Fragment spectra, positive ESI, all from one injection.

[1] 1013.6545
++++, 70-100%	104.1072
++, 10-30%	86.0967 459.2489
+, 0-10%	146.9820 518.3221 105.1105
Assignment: Ion formula C48H100N2NaO14P2+; adduct and structure open. Class: Glycerophospholipids. Confidence 0.99. RT = 305 s.
Peak formulas, by exact mass: 86.0967 = C5H12N+; 104.1072 = C5H14NO+; 146.9820 = C2H5NaO4P+; 518.3221 = C24H50NNaO7P+

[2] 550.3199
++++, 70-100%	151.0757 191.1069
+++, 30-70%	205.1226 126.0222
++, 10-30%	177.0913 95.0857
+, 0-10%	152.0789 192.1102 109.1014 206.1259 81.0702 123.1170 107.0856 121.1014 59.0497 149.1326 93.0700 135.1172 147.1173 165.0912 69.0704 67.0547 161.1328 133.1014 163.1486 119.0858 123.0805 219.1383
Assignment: Ion formula C30H48NO6S+; adduct and structure open. Confidence 0.99. RT = 306 s.
Peak formulas, by exact mass: 59.0497 = C3H7O+; 81.0702 = C6H9+; 93.0700 = C7H9+; 95.0857 = C7H11+; 107.0856 = C8H11+; 109.1014 = C8H13+; 123.1170 = C9H15+; 126.0222 = C2H8NO3S+; 135.1172 = C10H15+; 147.1173 = C11H15+; 149.1326 = C11H17+; 151.0757 = C9H11O2+; 177.0913 = C11H13O2+; 191.1069 = C12H15O2+; 205.1226 = C13H17O2+

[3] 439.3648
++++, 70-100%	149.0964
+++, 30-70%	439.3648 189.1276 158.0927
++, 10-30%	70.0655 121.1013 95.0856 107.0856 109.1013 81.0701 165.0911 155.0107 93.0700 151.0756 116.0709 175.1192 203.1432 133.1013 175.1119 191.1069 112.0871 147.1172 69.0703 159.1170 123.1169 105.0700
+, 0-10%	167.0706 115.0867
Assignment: C24H46N4O3, [M+H]+: FA 18:1 amide of arginine or an isomer (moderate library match). Class: N-acyl amide. RT = 302 s.
Peak formulas, by exact mass: 69.0703 = C5H9+; 70.0655 = C4H8N+; 81.0701 = C6H9+; 93.0700 = C7H9+; 95.0856 = C7H11+; 105.0700 = C8H9+; 107.0856 = C8H11+; 109.1013 = C8H13+; 112.0871 = C5H10N3+; 115.0867 = C5H11N2O+; 116.0709 = C5H10NO2+; 123.1169 = C9H15+; 133.1013 = C10H13+; 147.1172 = C11H15+; 149.0964 = C10H13O+; 151.0756 = C9H11O2+; 158.0927 = C6H12N3O2+; 159.1170 = C12H15+; 165.0911 = C10H13O2+; 175.1192 = C6H15N4O2+; 189.1276 = C13H17O+; 191.1069 = C12H15O2+; 439.3648 = precursor

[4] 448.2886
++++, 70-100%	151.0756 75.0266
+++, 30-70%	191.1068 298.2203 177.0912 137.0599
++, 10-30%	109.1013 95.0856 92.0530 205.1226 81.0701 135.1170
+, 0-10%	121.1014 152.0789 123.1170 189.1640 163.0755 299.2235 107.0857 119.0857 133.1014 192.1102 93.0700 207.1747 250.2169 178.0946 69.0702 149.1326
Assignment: Likely formula C26H41NO3S ([M+H]+, ion C26H42NO3S+). Confidence 0.90. RT = 329 s.
Peak formulas, by exact mass: 69.0702 = C5H9+; 75.0266 = C3H7S+; 81.0701 = C6H9+; 92.0530 = C3H10NS+; 93.0700 = C7H9+; 95.0856 = C7H11+; 107.0857 = C8H11+; 109.1013 = C8H13+; 119.0857 = C9H11+; 123.1170 = C9H15+; 133.1014 = C10H13+; 135.1170 = C10H15+; 137.0599 = C8H9O2+; 149.1326 = C11H17+; 151.0756 = C9H11O2+; 163.0755 = C10H11O2+; 177.0912 = C11H13O2+; 189.1640 = C14H21+; 191.1068 = C12H15O2+; 205.1226 = C13H17O2+; 207.1747 = C14H23O+; 250.2169 = C16H28NO+; 298.2203 = C17H32NOS+
Candidates for C26H41NO3S [M+H]+, with the chance of each: CSCCNC(=O)C(C)CCCC(C)=CCCC1(C)CCc2cc(O)c(C)c(C)c2O1 (in silico) 16%; other 84%

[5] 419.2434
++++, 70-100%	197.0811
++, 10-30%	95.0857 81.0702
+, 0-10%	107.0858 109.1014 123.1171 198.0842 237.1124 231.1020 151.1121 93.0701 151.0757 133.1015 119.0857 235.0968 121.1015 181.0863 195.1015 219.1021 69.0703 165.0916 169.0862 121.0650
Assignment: Ion formula C24H35O6+; adduct and structure open. Class: Prenol lipids. Confidence 1.00. RT = 333 s.
Peak formulas, by exact mass: 81.0702 = C6H9+; 93.0701 = C7H9+; 95.0857 = C7H11+; 107.0858 = C8H11+; 109.1014 = C8H13+; 119.0857 = C9H11+; 123.1171 = C9H15+; 133.1015 = C10H13+; 151.0757 = C9H11O2+; 151.1121 = C10H15O+; 181.0863 = C10H13O3+; 195.1015 = C11H15O3+; 197.0811 = C10H13O4+; 219.1021 = C13H15O3+; 231.1020 = C14H15O3+; 235.0968 = C13H15O4+; 237.1124 = C13H17O4+

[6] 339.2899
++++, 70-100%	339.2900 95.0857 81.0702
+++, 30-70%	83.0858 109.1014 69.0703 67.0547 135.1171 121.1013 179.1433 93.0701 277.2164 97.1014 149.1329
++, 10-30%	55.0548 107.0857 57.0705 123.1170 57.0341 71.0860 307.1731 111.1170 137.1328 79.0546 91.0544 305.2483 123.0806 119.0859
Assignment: Ion formula C21H39O3+; adduct and structure open. Confidence 1.00. RT = 325 s.
Peak formulas, by exact mass: 55.0548 = C4H7+; 57.0341 = C3H5O+; 57.0705 = C4H9+; 67.0547 = C5H7+; 69.0703 = C5H9+; 71.0860 = C5H11+; 79.0546 = C6H7+; 81.0702 = C6H9+; 83.0858 = C6H11+; 91.0544 = C7H7+; 93.0701 = C7H9+; 95.0857 = C7H11+; 97.1014 = C7H13+; 107.0857 = C8H11+; 109.1014 = C8H13+; 111.1170 = C8H15+; 119.0859 = C9H11+; 123.0806 = C8H11O+; 123.1170 = C9H15+; 135.1171 = C10H15+; 137.1328 = C10H17+; 149.1329 = C11H17+; 179.1433 = C12H19O+; 277.2164 = C18H29O2+ loss of C3H10O; 305.2483 = C20H33O2+ loss of CH6O; 339.2900 = precursor

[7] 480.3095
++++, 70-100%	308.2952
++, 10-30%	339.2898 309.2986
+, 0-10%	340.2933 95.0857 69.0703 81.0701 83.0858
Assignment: Lipid LPE 18:1 (C23H46NO7P, [M+H]+); chains and positions are not fixed. Confidence 0.91. RT = 305 s.
Peak formulas, by exact mass: 95.0857 = C7H11+; 308.2952 = C20H38NO+; 339.2898 = C21H39O3+

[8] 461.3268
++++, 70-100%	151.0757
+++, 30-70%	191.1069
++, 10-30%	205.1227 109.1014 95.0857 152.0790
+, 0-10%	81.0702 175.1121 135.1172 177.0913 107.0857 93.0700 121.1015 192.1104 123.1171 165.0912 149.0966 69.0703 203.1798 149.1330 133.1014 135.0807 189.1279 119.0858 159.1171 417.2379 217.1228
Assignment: Ion formula C28H45O5+; adduct and structure open. Class: Prenol lipids. Confidence 0.98. RT = 310 s.
Peak formulas, by exact mass: 69.0703 = C5H9+; 81.0702 = C6H9+; 93.0700 = C7H9+; 95.0857 = C7H11+; 107.0857 = C8H11+; 109.1014 = C8H13+; 123.1171 = C9H15+; 133.1014 = C10H13+; 135.0807 = C9H11O+; 135.1172 = C10H15+; 149.0966 = C10H13O+; 149.1330 = C11H17+; 151.0757 = C9H11O2+; 165.0912 = C10H13O2+; 175.1121 = C12H15O+; 177.0913 = C11H13O2+; 189.1279 = C13H17O+; 191.1069 = C12H15O2+; 203.1798 = C15H23+; 205.1227 = C13H17O2+

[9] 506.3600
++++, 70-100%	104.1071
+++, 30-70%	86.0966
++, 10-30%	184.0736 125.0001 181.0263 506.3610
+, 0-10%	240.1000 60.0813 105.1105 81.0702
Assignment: Likely formula C26H52NO6P ([M+H]+, ion C26H53NO6P+). Class: Glycerophospholipids. Confidence 0.93. RT = 323 s.
Peak formulas, by exact mass: 60.0813 = C3H10N+; 86.0966 = C5H12N+; 104.1071 = C5H14NO+; 125.0001 = C2H6O4P+; 181.0263 = C5H10O5P+; 184.0736 = C5H15NO4P+; 240.1000 = C8H19NO5P+; 506.3610 = precursor

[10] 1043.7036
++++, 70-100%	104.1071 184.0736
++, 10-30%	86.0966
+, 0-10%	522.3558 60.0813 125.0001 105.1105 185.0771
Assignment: Ion formula C52H105N2O14P2+; adduct and structure open. Class: Glycerophospholipids. Confidence 0.99. RT = 313 s.
Peak formulas, by exact mass: 60.0813 = C3H10N+; 86.0966 = C5H12N+; 104.1071 = C5H14NO+; 125.0001 = C2H6O4P+; 184.0736 = C5H15NO4P+

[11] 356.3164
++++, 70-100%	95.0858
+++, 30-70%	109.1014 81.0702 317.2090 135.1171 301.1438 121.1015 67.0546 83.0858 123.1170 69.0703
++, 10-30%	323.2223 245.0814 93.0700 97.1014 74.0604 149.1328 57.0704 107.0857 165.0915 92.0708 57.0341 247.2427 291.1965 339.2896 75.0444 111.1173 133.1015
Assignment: Ion formula C21H42NO3+; adduct and structure open. Confidence 1.00. RT = 325 s.
Peak formulas, by exact mass: 57.0341 = C3H5O+; 57.0704 = C4H9+; 67.0546 = C5H7+; 69.0703 = C5H9+; 75.0444 = C3H7O2+; 81.0702 = C6H9+; 83.0858 = C6H11+; 93.0700 = C7H9+; 95.0858 = C7H11+; 97.1014 = C7H13+; 107.0857 = C8H11+; 109.1014 = C8H13+; 111.1173 = C8H15+; 123.1170 = C9H15+; 133.1015 = C10H13+; 135.1171 = C10H15+; 149.1328 = C11H17+; 165.0915 = C10H13O2+; 247.2427 = C18H31+; 339.2896 = C21H39O3+ loss of NH3

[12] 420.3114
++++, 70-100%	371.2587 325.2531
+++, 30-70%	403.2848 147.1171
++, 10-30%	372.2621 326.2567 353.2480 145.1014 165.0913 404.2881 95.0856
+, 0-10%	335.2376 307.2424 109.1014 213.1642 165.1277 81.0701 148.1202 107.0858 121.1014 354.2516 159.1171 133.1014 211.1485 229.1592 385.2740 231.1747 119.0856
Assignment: Likely formula C25H38O4 ([M+NH4]+, ion C25H42NO4+). Class: Steroids and steroid derivatives. Confidence 0.97. RT = 328 s.
Peak formulas, by exact mass: 81.0701 = C6H9+; 95.0856 = C7H11+; 107.0858 = C8H11+; 109.1014 = C8H13+; 119.0856 = C9H11+; 133.1014 = C10H13+; 145.1014 = C11H13+; 147.1171 = C11H15+; 159.1171 = C12H15+; 165.0913 = C10H13O2+; 165.1277 = C11H17O+; 211.1485 = C16H19+; 213.1642 = C16H21+; 229.1592 = C16H21O+; 231.1747 = C16H23O+; 307.2424 = C23H31+; 325.2531 = C23H33O+ loss of C2H9NO3; 335.2376 = C24H31O+ loss of CH11NO3; 353.2480 = C24H33O2+ loss of CH9NO2; 371.2587 = C24H35O3+ loss of CH7NO; 385.2740 = C25H37O3+ loss of H2O + NH3; 403.2848 = C25H39O4+ loss of NH3
Candidates for C25H38O4 [M+NH4]+, with the chance of each: COC(=O)CCC(C)C1CCC2C3CCC4CC(=O)CCC4(C)C3CC(=O)C12C 32%; COC(=O)CCC(C)C1CCC2C3CCC4CC5CCC4(C)C3(O5)C(=O)CC12C 5%; COC(=O)CCC(C)C1CCC2C3C(=O)CC4CCCCC4(C)C3CC(=O)C12C 4%; COC(=O)CCC(C)C1CCC2C3C(=O)CC4CCCCC4(C)C3C(=O)CC12C 3%; 5beta-Cholanic acid 3,7-dione methyl ester, COC(=O)CCC(C)C1CCC2C3C(=O)CC4CC(=O)CCC4(C)C3CCC12C 3%; other 53%

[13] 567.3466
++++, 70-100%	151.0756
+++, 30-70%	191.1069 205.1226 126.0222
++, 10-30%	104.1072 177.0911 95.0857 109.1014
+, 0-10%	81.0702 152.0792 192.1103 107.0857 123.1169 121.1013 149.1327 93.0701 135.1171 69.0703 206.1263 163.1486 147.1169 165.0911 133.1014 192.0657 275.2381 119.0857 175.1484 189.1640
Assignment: Ion formula C30H51N2O6S+; adduct and structure open. Another ion of the same compound would help confirm this. Confidence 0.95. RT = 306 s.
Peak formulas, by exact mass: 69.0703 = C5H9+; 81.0702 = C6H9+; 93.0701 = C7H9+; 95.0857 = C7H11+; 104.1072 = C5H14NO+; 107.0857 = C8H11+; 109.1014 = C8H13+; 123.1169 = C9H15+; 126.0222 = C2H8NO3S+; 133.1014 = C10H13+; 135.1171 = C10H15+; 147.1169 = C11H15+; 149.1327 = C11H17+; 151.0756 = C9H11O2+; 163.1486 = C12H19+; 165.0911 = C10H13O2+; 177.0911 = C11H13O2+; 191.1069 = C12H15O2+; 205.1226 = C13H17O2+

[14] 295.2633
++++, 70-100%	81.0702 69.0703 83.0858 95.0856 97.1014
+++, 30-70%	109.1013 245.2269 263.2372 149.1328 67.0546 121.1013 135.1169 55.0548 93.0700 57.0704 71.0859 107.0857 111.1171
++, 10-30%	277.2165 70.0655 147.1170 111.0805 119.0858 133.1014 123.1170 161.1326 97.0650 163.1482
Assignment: [M+H-H2O]+ of FA 18:1;O methyl ester, C19H36O3; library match, given at the level the spectrum supports. Only the carbons, unsaturation and extra oxygens of the chain are known. Compound class: fatty acid ester. RT = 299 s.
Peak formulas, by exact mass: 55.0548 = C4H7+; 57.0704 = C4H9+; 67.0546 = C5H7+; 69.0703 = C5H9+; 71.0859 = C5H11+; 81.0702 = C6H9+; 83.0858 = C6H11+; 93.0700 = C7H9+; 95.0856 = C7H11+; 97.0650 = C6H9O+; 97.1014 = C7H13+; 107.0857 = C8H11+; 109.1013 = C8H13+; 111.0805 = C7H11O+; 111.1171 = C8H15+; 119.0858 = C9H11+; 123.1170 = C9H15+; 133.1014 = C10H13+; 135.1169 = C10H15+; 147.1170 = C11H15+; 149.1328 = C11H17+; 161.1326 = C12H17+; 163.1482 = C12H19+; 245.2269 = C18H29+ loss of CH6O2; 263.2372 = C18H31O+ loss of CH4O

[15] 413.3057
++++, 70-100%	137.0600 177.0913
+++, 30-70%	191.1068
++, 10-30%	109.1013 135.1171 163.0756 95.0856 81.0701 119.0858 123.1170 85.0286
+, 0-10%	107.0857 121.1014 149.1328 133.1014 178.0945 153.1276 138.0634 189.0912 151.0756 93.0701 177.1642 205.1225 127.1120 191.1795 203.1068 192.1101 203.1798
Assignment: Level 3: related to the [M+H]+ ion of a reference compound, CC(C)=CCCC(C)=CCCC(C)=CCC=C(C)CCc1cc(O)cc(O)c1O, with +CH2 (+14.0157 Da). Formula C27H40O3, [M+H]+. The link is tentative. RT = 327 s.
Peak formulas, by exact mass: 81.0701 = C6H9+; 93.0701 = C7H9+; 95.0856 = C7H11+; 107.0857 = C8H11+; 109.1013 = C8H13+; 119.0858 = C9H11+; 123.1170 = C9H15+; 133.1014 = C10H13+; 135.1171 = C10H15+; 137.0600 = C8H9O2+; 149.1328 = C11H17+; 151.0756 = C9H11O2+; 153.1276 = C10H17O+; 163.0756 = C10H11O2+; 177.0913 = C11H13O2+; 177.1642 = C13H21+; 189.0912 = C12H13O2+; 191.1068 = C12H15O2+; 191.1795 = C14H23+; 203.1068 = C13H15O2+; 203.1798 = C15H23+

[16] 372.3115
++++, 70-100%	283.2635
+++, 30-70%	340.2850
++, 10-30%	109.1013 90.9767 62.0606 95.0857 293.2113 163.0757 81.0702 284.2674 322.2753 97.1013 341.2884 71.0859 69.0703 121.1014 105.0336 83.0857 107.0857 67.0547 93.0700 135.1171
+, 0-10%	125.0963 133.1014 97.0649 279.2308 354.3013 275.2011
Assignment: Ion formula C21H42NO4+; adduct and structure open. Confidence 0.98. RT = 329 s.
Peak formulas, by exact mass: 62.0606 = C2H8NO+; 67.0547 = C5H7+; 69.0703 = C5H9+; 71.0859 = C5H11+; 81.0702 = C6H9+; 83.0857 = C6H11+; 93.0700 = C7H9+; 95.0857 = C7H11+; 97.0649 = C6H9O+; 97.1013 = C7H13+; 105.0336 = C7H5O+; 107.0857 = C8H11+; 109.1013 = C8H13+; 125.0963 = C8H13O+; 133.1014 = C10H13+; 135.1171 = C10H15+; 163.0757 = C10H11O2+; 283.2635 = C18H35O2+ loss of C3H7NO2; 322.2753 = C20H36NO2+ loss of CH6O2; 340.2850 = C20H38NO3+ loss of CH4O; 354.3013 = C21H40NO3+ loss of H2O

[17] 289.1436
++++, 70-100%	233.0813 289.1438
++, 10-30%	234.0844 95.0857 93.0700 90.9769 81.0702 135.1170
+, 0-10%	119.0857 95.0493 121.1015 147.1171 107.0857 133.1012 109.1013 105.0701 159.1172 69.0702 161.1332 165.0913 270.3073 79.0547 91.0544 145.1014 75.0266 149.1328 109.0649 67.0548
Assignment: Likely formula C17H20O4 ([M+H]+, ion C17H21O4+). Confidence 0.92. RT = 310 s.
Peak formulas, by exact mass: 67.0548 = C5H7+; 69.0702 = C5H9+; 79.0547 = C6H7+; 81.0702 = C6H9+; 91.0544 = C7H7+; 93.0700 = C7H9+; 95.0493 = C6H7O+; 95.0857 = C7H11+; 105.0701 = C8H9+; 107.0857 = C8H11+; 109.0649 = C7H9O+; 109.1013 = C8H13+; 119.0857 = C9H11+; 133.1012 = C10H13+; 135.1170 = C10H15+; 145.1014 = C11H13+; 147.1171 = C11H15+; 149.1328 = C11H17+; 159.1172 = C12H15+; 161.1332 = C12H17+; 165.0913 = C10H13O2+; 233.0813 = C13H13O4+ loss of C4H8; 289.1438 = precursor

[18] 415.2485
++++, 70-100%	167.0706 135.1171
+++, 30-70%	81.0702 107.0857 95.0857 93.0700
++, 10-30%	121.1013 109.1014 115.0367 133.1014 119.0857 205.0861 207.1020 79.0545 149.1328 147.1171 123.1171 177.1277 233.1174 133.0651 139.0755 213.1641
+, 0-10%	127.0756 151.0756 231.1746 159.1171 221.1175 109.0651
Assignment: Ion formula C25H35O5+; adduct and structure open. Class: Prenol lipids. Confidence 0.98. RT = 317 s.
Peak formulas, by exact mass: 79.0545 = C6H7+; 81.0702 = C6H9+; 93.0700 = C7H9+; 95.0857 = C7H11+; 107.0857 = C8H11+; 109.0651 = C7H9O+; 109.1014 = C8H13+; 119.0857 = C9H11+; 123.1171 = C9H15+; 127.0756 = C7H11O2+; 133.0651 = C9H9O+; 133.1014 = C10H13+; 135.1171 = C10H15+; 139.0755 = C8H11O2+; 147.1171 = C11H15+; 149.1328 = C11H17+; 151.0756 = C9H11O2+; 159.1171 = C12H15+; 167.0706 = C9H11O3+; 177.1277 = C12H17O+; 205.0861 = C12H13O3+; 207.1020 = C12H15O3+; 213.1641 = C16H21+; 221.1175 = C13H17O3+; 231.1746 = C16H23O+; 233.1174 = C14H17O3+

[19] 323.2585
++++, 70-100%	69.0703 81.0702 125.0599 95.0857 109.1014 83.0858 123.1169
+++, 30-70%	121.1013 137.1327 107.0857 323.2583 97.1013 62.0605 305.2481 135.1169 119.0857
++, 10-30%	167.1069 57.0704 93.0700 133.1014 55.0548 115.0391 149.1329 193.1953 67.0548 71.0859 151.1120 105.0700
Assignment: Ion formula C20H35O3+; adduct and structure open. Confidence 1.00. RT = 331 s.
Peak formulas, by exact mass: 55.0548 = C4H7+; 57.0704 = C4H9+; 67.0548 = C5H7+; 69.0703 = C5H9+; 71.0859 = C5H11+; 81.0702 = C6H9+; 83.0858 = C6H11+; 93.0700 = C7H9+; 95.0857 = C7H11+; 97.1013 = C7H13+; 105.0700 = C8H9+; 107.0857 = C8H11+; 109.1014 = C8H13+; 115.0391 = C5H7O3+; 119.0857 = C9H11+; 123.1169 = C9H15+; 125.0599 = C7H9O2+; 133.1014 = C10H13+; 135.1169 = C10H15+; 137.1327 = C10H17+; 149.1329 = C11H17+; 151.1120 = C10H15O+; 167.1069 = C10H15O2+; 193.1953 = C14H25+; 305.2481 = C20H33O2+ loss of H2O; 323.2583 = precursor

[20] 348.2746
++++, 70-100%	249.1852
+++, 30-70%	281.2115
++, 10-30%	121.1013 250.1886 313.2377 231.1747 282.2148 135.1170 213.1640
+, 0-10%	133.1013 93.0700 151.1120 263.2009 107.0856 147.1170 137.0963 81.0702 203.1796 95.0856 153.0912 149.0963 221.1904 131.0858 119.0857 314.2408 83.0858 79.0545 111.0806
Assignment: Likely formula C18H34O5 ([M+NH4]+, ion C18H38NO5+). Class: Fatty Acyls. Confidence 0.96. RT = 304 s.
Peak formulas, by exact mass: 81.0702 = C6H9+; 93.0700 = C7H9+; 95.0856 = C7H11+; 107.0856 = C8H11+; 119.0857 = C9H11+; 131.0858 = C10H11+; 133.1013 = C10H13+; 135.1170 = C10H15+; 137.0963 = C9H13O+; 147.1170 = C11H15+; 149.0963 = C10H13O+; 151.1120 = C10H15O+; 153.0912 = C9H13O2+; 203.1796 = C15H23+; 221.1904 = C15H25O+; 231.1747 = C16H23O+; 249.1852 = C16H25O2+ loss of C2H13NO3; 263.2009 = C17H27O2+ loss of CH11NO3; 281.2115 = C17H29O3+ loss of CH9NO2; 313.2377 = C18H33O4+ loss of H2O + NH3
Candidates for C18H34O5 [M+NH4]+, with the chance of each: COC(=O)CCCCCCCC(O)CCCCCCC(=O)OC (in silico) 11%; COC(=O)CCCCCCCCC(O)CCCCCC(=O)OC (in silico) 3%; other 86%

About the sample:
Source: Mus musculus
Mass spectrometer: Q Exactive
Preparation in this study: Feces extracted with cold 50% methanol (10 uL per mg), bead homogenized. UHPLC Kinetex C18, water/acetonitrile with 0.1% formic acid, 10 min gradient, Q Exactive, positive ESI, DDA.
Method: C18 positive mode DDA Q Exactive
Material: feces
Dataset: Maternal Infant Mouse Antibiotics
